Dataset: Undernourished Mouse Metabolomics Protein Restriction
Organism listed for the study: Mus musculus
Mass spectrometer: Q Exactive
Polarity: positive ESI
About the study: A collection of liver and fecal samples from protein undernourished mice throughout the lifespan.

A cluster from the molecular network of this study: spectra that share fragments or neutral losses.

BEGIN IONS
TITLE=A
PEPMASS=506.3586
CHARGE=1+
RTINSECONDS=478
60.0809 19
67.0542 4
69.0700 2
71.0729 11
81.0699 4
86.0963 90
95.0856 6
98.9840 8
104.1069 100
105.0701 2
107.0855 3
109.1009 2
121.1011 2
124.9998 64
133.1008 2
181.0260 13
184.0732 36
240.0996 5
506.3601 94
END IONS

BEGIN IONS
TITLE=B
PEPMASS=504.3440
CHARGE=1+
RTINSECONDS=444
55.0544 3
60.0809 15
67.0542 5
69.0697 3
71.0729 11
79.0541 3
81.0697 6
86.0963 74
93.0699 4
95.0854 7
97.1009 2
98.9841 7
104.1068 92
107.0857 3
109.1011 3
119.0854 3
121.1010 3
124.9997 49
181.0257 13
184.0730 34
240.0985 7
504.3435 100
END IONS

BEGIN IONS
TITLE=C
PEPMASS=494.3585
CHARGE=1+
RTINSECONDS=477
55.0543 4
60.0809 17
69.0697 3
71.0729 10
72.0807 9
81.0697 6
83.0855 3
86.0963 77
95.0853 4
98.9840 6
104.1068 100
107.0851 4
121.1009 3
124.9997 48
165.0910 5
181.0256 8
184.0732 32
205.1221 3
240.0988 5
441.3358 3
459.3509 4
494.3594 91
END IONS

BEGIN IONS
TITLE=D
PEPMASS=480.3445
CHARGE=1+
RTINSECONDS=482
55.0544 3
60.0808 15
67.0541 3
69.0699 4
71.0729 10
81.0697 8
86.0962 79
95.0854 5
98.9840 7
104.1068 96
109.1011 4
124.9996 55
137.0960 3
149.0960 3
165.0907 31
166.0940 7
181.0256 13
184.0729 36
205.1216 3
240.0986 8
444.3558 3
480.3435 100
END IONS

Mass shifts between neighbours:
A = B +H2 (2.0146)
B = D +C2 (23.9994)
A = C +C (12.0001)

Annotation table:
B: Ion C26H51NO6P+, likely [M+H]+ of C26H50NO6P; structure open.
A: Characteristic ions: 184.0732 phosphocholine head group, 104.1069 choline. [M+H]+ of C26H52NO6P. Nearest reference: LPC O-18:2; the fit is partial.
D: Main product ions: 124.9996 C2H6O4P+, 104.1068 C5H14NO+, 86.0962 C5H12N+. Ion formula C24H51NO6P+; adduct and structure open. Class: Glycerophospholipids.
C: Lipid LPC O-17:1 (C25H52NO6P, [M+H]+); chains and positions are not fixed.
